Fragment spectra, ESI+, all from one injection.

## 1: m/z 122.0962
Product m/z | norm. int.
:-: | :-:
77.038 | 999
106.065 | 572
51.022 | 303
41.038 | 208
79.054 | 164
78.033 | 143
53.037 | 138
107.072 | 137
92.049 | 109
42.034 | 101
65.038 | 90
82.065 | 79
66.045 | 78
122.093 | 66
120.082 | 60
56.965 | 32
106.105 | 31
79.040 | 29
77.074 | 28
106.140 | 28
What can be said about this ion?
Likely formula C8H11N ([M+H]+, ion C8H12N+). Likely class: Pyridines and derivatives. Estimated probability 0.98. RT = 11.9 min.
Chance of each structure for C8H11N [M+H]+: 2,4,6-Trimethylpyridine, Cc1cc(C)nc(C)c1 28%; 2,3,6-trimethylpyridine, Cc1ccc(C)c(C)n1 6%; 2,3,5-Trimethylpyridine, Cc1cnc(C)c(C)c1 4%; not listed 62%
Annotated peaks: 107.072 C7H9N+•; 106.065 C7H8N+ loss of CH4; 92.049 C6H6N+ loss of C2H6; 82.065 C5H8N+ loss of C3H4; 79.054 C6H7+ loss of C2H5N; 78.033 C5H4N+ loss of C3H8; 77.038 C6H5+ loss of C2H7N; 65.038 C5H5+ loss of C3H7N; 51.022 C4H3+ loss of C4H9N; 42.034 C2H4N+ loss of C6H8; 41.038 C3H5+ loss of C5H7N

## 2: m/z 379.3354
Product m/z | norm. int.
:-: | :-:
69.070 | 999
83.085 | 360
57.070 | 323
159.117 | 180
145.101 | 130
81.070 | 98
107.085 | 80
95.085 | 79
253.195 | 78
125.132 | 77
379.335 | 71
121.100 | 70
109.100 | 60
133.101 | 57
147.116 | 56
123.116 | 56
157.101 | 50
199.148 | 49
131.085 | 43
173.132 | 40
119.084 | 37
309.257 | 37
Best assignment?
The ion is C28H43+. Likely class: Steroids and steroid derivatives. Estimated probability 1.00. RT = 12.0 min.
Chance of each structure: Ergosterol, CC(C)C(C)C=CC(C)C1CCC2C3=CC=C4CC(O)CCC4(C)C3CCC21C as [M+H-H2O]+ 26%; CC(C)C(C)C=CC(C)C1CCC2C3C(O)C=C4CC(O)CCC4(C)C3CCC12C as [M+H-2H2O]+ 8%; CC1=C(C=CC2=CCCC3(C)C2CCC3C(C)C=CC(C)C(C)C)CC(O)CC1 as [M+H-H2O]+ 4%; ergosta-7,22-diene-3beta,6beta-diol, CC(C)C(C)C=CC(C)C1CCC2C3=CC(O)C4CC(O)CCC4(C)C3CCC21C as [M+H-2H2O]+ 3%; not listed 59%
Annotated peaks: 379.335 C28H43+ precursor; 253.195 C19H25+ loss of C9H18; 199.148 C15H19+ loss of C13H24; 173.132 C13H17+; 159.117 C12H15+; 157.101 C12H13+; 147.116 C11H15+; 145.101 C11H13+; 133.101 C10H13+; 131.085 C10H11+; 125.132 C9H17+; 123.116 C9H15+; 121.100 C9H13+; 109.100 C8H13+; 107.085 C8H11+; 95.085 C7H11+; 83.085 C6H11+; 81.070 C6H9+; 69.070 C5H9+; 57.070 C4H9+

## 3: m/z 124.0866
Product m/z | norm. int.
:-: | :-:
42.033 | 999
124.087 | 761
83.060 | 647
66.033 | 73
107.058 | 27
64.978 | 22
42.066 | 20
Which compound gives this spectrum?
The ion is C6H10N3+. Estimated probability 0.98. RT = 11.9 min.
Annotated peaks: 124.087 C6H10N3+ precursor; 83.060 C4H7N2+ loss of C2H3N; 66.033 C4H4N+ loss of C2H6N2; 42.033 C2H4N+ loss of C4H6N2

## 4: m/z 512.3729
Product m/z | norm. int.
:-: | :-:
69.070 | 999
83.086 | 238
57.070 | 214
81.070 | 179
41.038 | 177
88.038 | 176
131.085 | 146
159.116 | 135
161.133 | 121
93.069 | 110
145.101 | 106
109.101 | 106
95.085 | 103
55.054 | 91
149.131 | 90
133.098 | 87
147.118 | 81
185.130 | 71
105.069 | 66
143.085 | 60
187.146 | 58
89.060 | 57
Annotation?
The ion is C32H50NO4+. Estimated probability 0.96. RT = 12.0 min.
Chance of each structure for C32H49NO4 [M+H]+: 1-(ergostan-3beta-yl)-aspartate, CC(C)C(C)C=CC(C)C1CCC2C3=CC=C4CC(OC(=O)C(N)CC(=O)O)CCC4(C)C3CCC21C 37%; not listed 63%
Annotated peaks: 161.133 C12H17+; 159.116 C12H15+; 145.101 C11H13+; 143.085 C11H11+; 131.085 C10H11+; 109.101 C8H13+; 105.069 C8H9+; 95.085 C7H11+; 93.069 C7H9+; 88.038 C3H6NO2+; 83.086 C6H11+; 81.070 C6H9+; 69.070 C5H9+; 57.070 C4H9+; 55.054 C4H7+; 41.038 C3H5+

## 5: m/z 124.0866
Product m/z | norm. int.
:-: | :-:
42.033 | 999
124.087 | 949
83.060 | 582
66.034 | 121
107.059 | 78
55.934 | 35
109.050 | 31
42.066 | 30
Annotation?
The ion is C6H10N3+. Estimated probability 1.00. RT = 12.0 min.
Annotated peaks: 124.087 C6H10N3+ precursor; 83.060 C4H7N2+ loss of C2H3N; 66.034 C4H4N+ loss of C2H6N2; 42.033 C2H4N+ loss of C4H6N2

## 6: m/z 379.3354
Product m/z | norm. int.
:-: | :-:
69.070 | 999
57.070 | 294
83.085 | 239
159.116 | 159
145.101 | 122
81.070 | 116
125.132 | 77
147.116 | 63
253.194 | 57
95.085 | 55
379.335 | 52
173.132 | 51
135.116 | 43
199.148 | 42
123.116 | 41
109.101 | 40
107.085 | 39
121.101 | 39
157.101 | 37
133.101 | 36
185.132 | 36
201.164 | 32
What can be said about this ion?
The ion is C28H43+. Likely class: Steroids and steroid derivatives. Estimated probability 1.00. RT = 11.9 min.
Chance of each structure: Ergosterol, CC(C)C(C)C=CC(C)C1CCC2C3=CC=C4CC(O)CCC4(C)C3CCC21C as [M+H-H2O]+ 26%; CC(C)C(C)C=CC(C)C1CCC2C3C(O)C=C4CC(O)CCC4(C)C3CCC12C as [M+H-2H2O]+ 8%; CC1=C(C=CC2=CCCC3(C)C2CCC3C(C)C=CC(C)C(C)C)CC(O)CC1 as [M+H-H2O]+ 4%; ergosta-7,22-diene-3beta,6beta-diol, CC(C)C(C)C=CC(C)C1CCC2C3=CC(O)C4CC(O)CCC4(C)C3CCC21C as [M+H-2H2O]+ 3%; not listed 59%
Annotated peaks: 379.335 C28H43+ precursor; 253.194 C19H25+ loss of C9H18; 199.148 C15H19+ loss of C13H24; 173.132 C13H17+; 159.116 C12H15+; 147.116 C11H15+; 145.101 C11H13+; 135.116 C10H15+; 125.132 C9H17+; 123.116 C9H15+; 109.101 C8H13+; 95.085 C7H11+; 83.085 C6H11+; 81.070 C6H9+; 69.070 C5H9+; 57.070 C4H9+

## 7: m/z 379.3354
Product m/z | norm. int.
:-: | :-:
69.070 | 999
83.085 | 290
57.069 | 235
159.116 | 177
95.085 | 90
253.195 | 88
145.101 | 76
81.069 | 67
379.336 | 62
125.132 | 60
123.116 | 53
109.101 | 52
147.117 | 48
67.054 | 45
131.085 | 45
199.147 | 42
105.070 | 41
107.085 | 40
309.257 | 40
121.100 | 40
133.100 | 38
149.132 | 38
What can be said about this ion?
The ion is C28H43+. Likely class: Steroids and steroid derivatives. Estimated probability 1.00. RT = 12.0 min.
Chance of each structure: Ergosterol, CC(C)C(C)C=CC(C)C1CCC2C3=CC=C4CC(O)CCC4(C)C3CCC21C as [M+H-H2O]+ 26%; CC(C)C(C)C=CC(C)C1CCC2C3C(O)C=C4CC(O)CCC4(C)C3CCC12C as [M+H-2H2O]+ 8%; CC1=C(C=CC2=CCCC3(C)C2CCC3C(C)C=CC(C)C(C)C)CC(O)CC1 as [M+H-H2O]+ 4%; ergosta-7,22-diene-3beta,6beta-diol, CC(C)C(C)C=CC(C)C1CCC2C3=CC(O)C4CC(O)CCC4(C)C3CCC21C as [M+H-2H2O]+ 3%; not listed 59%
Annotated peaks: 379.336 C28H43+ precursor; 253.195 C19H25+ loss of C9H18; 199.147 C15H19+ loss of C13H24; 159.116 C12H15+; 147.117 C11H15+; 145.101 C11H13+; 131.085 C10H11+; 125.132 C9H17+; 123.116 C9H15+; 109.101 C8H13+; 105.070 C8H9+; 95.085 C7H11+; 83.085 C6H11+; 81.069 C6H9+; 69.070 C5H9+; 67.054 C5H7+; 57.069 C4H9+

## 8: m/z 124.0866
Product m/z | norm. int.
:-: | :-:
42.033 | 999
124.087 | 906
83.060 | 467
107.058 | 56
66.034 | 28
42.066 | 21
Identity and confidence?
The ion is C6H10N3+. Estimated probability 1.00. RT = 12.0 min.
Annotated peaks: 124.087 C6H10N3+ precursor; 83.060 C4H7N2+ loss of C2H3N; 42.033 C2H4N+ loss of C4H6N2

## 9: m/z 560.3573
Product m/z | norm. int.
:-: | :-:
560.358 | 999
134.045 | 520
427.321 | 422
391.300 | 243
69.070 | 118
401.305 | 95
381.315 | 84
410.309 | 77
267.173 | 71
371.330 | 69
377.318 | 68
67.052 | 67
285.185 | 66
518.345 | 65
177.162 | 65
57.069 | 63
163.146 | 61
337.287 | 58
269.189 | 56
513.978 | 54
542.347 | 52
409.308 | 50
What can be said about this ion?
Best ion formula, uncertain: C32H50NO7+. Estimated probability 0.86. RT = 12.0 min.
Annotated peaks: 560.358 C32H50NO7+ precursor; 542.347 C32H48NO6+ loss of H2O; 518.345 C30H48NO6+ loss of C2H2O; 427.321 C28H43O3+ loss of C4H7NO4; 410.309 C20H44NO7+ loss of C12H6; 409.308 C28H41O2+ loss of C4H9NO5; 401.305 C26H41O3+ loss of C6H9NO4; 391.300 C28H39O+ loss of C4H11NO6; 381.315 C27H41O+ loss of C5H9NO6; 377.318 C28H41+ loss of C4H9NO7; 371.330 C26H43O+ loss of C6H7NO6; 337.287 C25H37+; 285.185 C19H25O2+; 269.189 C19H25O+; 267.173 C19H23O+; 134.045 C4H8NO4+; 69.070 C5H9+; 57.069 C4H9+

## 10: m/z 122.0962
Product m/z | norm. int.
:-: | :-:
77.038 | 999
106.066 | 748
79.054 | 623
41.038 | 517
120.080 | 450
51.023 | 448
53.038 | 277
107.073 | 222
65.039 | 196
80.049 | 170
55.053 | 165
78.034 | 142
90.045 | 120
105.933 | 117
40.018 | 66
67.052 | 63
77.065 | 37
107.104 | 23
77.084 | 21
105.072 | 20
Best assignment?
Likely formula C8H11N ([M+H]+, ion C8H12N+). Likely class: Pyridines and derivatives. Estimated probability 0.98. RT = 11.9 min.
Chance of each structure for C8H11N [M+H]+: 2,4,6-Trimethylpyridine, Cc1cc(C)nc(C)c1 28%; 2,3,6-trimethylpyridine, Cc1ccc(C)c(C)n1 6%; 2,3,5-Trimethylpyridine, Cc1cnc(C)c(C)c1 4%; not listed 62%
Annotated peaks: 107.073 C7H9N+•; 106.066 C7H8N+ loss of CH4; 80.049 C5H6N+ loss of C3H6; 79.054 C6H7+ loss of C2H5N; 78.034 C5H4N+ loss of C3H8; 77.038 C6H5+ loss of C2H7N; 65.039 C5H5+ loss of C3H7N; 55.053 C4H7+ loss of C4H5N; 53.038 C4H5+ loss of C4H7N; 51.023 C4H3+ loss of C4H9N; 41.038 C3H5+ loss of C5H7N; 40.018 C2H2N+ loss of C6H10

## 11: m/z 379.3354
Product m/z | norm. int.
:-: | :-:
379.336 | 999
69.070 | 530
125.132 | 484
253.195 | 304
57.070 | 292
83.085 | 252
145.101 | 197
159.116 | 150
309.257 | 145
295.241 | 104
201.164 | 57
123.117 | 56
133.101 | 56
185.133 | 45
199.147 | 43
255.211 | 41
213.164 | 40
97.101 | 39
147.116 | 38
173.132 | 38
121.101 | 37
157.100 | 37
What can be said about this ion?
The ion is C28H43+. Likely class: Steroids and steroid derivatives. Estimated probability 1.00. RT = 12.0 min.
Chance of each structure: Ergosterol, CC(C)C(C)C=CC(C)C1CCC2C3=CC=C4CC(O)CCC4(C)C3CCC21C as [M+H-H2O]+ 26%; CC(C)C(C)C=CC(C)C1CCC2C3C(O)C=C4CC(O)CCC4(C)C3CCC12C as [M+H-2H2O]+ 8%; CC1=C(C=CC2=CCCC3(C)C2CCC3C(C)C=CC(C)C(C)C)CC(O)CC1 as [M+H-H2O]+ 4%; ergosta-7,22-diene-3beta,6beta-diol, CC(C)C(C)C=CC(C)C1CCC2C3=CC(O)C4CC(O)CCC4(C)C3CCC21C as [M+H-2H2O]+ 3%; not listed 59%
Annotated peaks: 379.336 C28H43+ precursor; 309.257 C23H33+ loss of C5H10; 295.241 C22H31+ loss of C6H12; 255.211 C19H27+ loss of C9H16; 253.195 C19H25+ loss of C9H18; 201.164 C15H21+ loss of C13H22; 199.147 C15H19+ loss of C13H24; 185.133 C14H17+ loss of C14H26; 173.132 C13H17+; 159.116 C12H15+; 157.100 C12H13+; 147.116 C11H15+; 145.101 C11H13+; 133.101 C10H13+; 125.132 C9H17+; 123.117 C9H15+; 121.101 C9H13+; 97.101 C7H13+; 83.085 C6H11+; 69.070 C5H9+; 57.070 C4H9+

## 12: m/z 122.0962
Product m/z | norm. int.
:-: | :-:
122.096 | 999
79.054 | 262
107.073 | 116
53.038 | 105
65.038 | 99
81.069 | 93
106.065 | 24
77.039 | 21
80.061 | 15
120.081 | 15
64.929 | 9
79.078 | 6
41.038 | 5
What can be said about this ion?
The ion is C8H12N+. Likely class: Pyridines and derivatives. Estimated probability 1.00. RT = 11.9 min.
Annotated peaks: 122.096 C8H12N+ precursor; 107.073 C7H9N+•; 106.065 C7H8N+ loss of CH4; 81.069 C6H9+ loss of C2H3N; 79.054 C6H7+ loss of C2H5N; 77.039 C6H5+ loss of C2H7N; 65.038 C5H5+ loss of C3H7N; 53.038 C4H5+ loss of C4H7N

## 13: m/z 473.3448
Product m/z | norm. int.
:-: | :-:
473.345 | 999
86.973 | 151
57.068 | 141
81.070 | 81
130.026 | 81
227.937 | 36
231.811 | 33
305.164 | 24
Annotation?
No confident match or formula. RT = 11.9 min

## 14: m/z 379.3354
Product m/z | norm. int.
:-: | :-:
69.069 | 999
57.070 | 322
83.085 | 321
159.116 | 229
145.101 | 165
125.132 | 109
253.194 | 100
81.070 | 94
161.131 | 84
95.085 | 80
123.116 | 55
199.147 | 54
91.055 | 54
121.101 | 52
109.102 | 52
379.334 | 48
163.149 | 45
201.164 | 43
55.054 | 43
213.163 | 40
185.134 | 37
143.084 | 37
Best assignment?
The ion is C28H43+. Likely class: Steroids and steroid derivatives. Estimated probability 1.00. RT = 11.9 min.
Chance of each structure: Ergosterol, CC(C)C(C)C=CC(C)C1CCC2C3=CC=C4CC(O)CCC4(C)C3CCC21C as [M+H-H2O]+ 26%; CC(C)C(C)C=CC(C)C1CCC2C3C(O)C=C4CC(O)CCC4(C)C3CCC12C as [M+H-2H2O]+ 8%; CC1=C(C=CC2=CCCC3(C)C2CCC3C(C)C=CC(C)C(C)C)CC(O)CC1 as [M+H-H2O]+ 4%; ergosta-7,22-diene-3beta,6beta-diol, CC(C)C(C)C=CC(C)C1CCC2C3=CC(O)C4CC(O)CCC4(C)C3CCC21C as [M+H-2H2O]+ 3%; not listed 59%
Annotated peaks: 379.334 C28H43+ precursor; 253.194 C19H25+ loss of C9H18; 213.163 C16H21+ loss of C12H22; 199.147 C15H19+ loss of C13H24; 161.131 C12H17+; 159.116 C12H15+; 145.101 C11H13+; 125.132 C9H17+; 123.116 C9H15+; 121.101 C9H13+; 109.102 C8H13+; 95.085 C7H11+; 83.085 C6H11+; 81.070 C6H9+; 69.069 C5H9+; 57.070 C4H9+; 55.054 C4H7+

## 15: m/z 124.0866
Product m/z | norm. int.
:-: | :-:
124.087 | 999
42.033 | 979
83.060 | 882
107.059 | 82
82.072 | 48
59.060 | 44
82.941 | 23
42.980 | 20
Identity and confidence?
The ion is C6H10N3+. Estimated probability 1.00. RT = 11.9 min.
Annotated peaks: 124.087 C6H10N3+ precursor; 83.060 C4H7N2+ loss of C2H3N; 59.060 C2H7N2+ loss of C4H3N; 42.033 C2H4N+ loss of C4H6N2

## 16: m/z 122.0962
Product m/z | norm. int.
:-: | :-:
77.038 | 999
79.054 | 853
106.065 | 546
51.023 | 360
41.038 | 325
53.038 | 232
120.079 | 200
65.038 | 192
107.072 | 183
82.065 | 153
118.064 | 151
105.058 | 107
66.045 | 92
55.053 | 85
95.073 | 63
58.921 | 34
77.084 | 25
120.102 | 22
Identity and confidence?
Likely formula C8H11N ([M+H]+, ion C8H12N+). Estimated probability 0.98. RT = 11.9 min.
Chance of each structure for C8H11N [M+H]+: 2,4,6-Trimethylpyridine, Cc1cc(C)nc(C)c1 28%; 2,3,6-trimethylpyridine, Cc1ccc(C)c(C)n1 6%; 2,3,5-Trimethylpyridine, Cc1cnc(C)c(C)c1 4%; not listed 62%
Annotated peaks: 107.072 C7H9N+•; 106.065 C7H8N+ loss of CH4; 82.065 C5H8N+ loss of C3H4; 79.054 C6H7+ loss of C2H5N; 77.038 C6H5+ loss of C2H7N; 65.038 C5H5+ loss of C3H7N; 55.053 C4H7+ loss of C4H5N; 53.038 C4H5+ loss of C4H7N; 51.023 C4H3+ loss of C4H9N; 41.038 C3H5+ loss of C5H7N

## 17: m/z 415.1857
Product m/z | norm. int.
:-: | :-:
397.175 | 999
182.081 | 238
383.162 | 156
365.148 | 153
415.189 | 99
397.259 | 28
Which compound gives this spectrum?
Likely formula C22H26N2O6 ([M+H]+, ion C22H27N2O6+). Estimated probability 0.99. RT = 11.9 min.
Annotated peaks: 415.189 C22H27N2O6+ precursor; 397.175 C22H25N2O5+ loss of H2O; 365.148 C21H21N2O4+ loss of CH6O2; 182.081 C9H12NO3+

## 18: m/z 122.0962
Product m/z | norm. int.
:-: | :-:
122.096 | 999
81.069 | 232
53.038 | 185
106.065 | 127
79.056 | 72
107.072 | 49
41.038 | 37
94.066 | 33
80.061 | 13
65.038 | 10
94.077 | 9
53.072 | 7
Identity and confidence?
The ion is C8H12N+. Likely class: Pyridines and derivatives. Estimated probability 1.00. RT = 11.9 min.
Annotated peaks: 122.096 C8H12N+ precursor; 107.072 C7H9N+•; 106.065 C7H8N+ loss of CH4; 81.069 C6H9+ loss of C2H3N; 65.038 C5H5+ loss of C3H7N; 53.038 C4H5+ loss of C4H7N; 41.038 C3H5+ loss of C5H7N

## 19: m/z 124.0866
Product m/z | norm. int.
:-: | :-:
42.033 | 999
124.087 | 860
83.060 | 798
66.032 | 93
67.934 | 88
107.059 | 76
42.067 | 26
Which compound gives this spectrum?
The ion is C6H10N3+. Estimated probability 1.00. RT = 11.9 min.
Annotated peaks: 124.087 C6H10N3+ precursor; 83.060 C4H7N2+ loss of C2H3N; 42.033 C2H4N+ loss of C4H6N2

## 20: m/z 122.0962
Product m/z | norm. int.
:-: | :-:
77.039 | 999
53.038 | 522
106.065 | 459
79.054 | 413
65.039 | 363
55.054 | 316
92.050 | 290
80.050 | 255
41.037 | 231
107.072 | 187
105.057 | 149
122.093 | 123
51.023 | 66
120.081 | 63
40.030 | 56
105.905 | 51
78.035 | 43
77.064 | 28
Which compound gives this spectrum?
The ion is C8H12N+. Estimated probability 1.00. RT = 12.0 min.
Annotated peaks: 107.072 C7H9N+•; 106.065 C7H8N+ loss of CH4; 92.050 C6H6N+ loss of C2H6; 80.050 C5H6N+ loss of C3H6; 79.054 C6H7+ loss of C2H5N; 77.039 C6H5+ loss of C2H7N; 65.039 C5H5+ loss of C3H7N; 55.054 C4H7+ loss of C4H5N; 53.038 C4H5+ loss of C4H7N; 51.023 C4H3+ loss of C4H9N

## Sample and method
Sample origin: Aspergillus section Flavi
Instrument: Agilent Quadrupole Time-of-Flight LC/MS
Study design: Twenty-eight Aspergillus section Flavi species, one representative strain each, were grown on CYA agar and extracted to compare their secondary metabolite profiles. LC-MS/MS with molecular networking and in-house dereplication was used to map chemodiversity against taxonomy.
This injection: time: 7 days; material: agar culture plugs; medium: Czapek yeast agar (CYA); extract: isopropanol:ethyl acetate (1:3) with 1% formic acid
Study: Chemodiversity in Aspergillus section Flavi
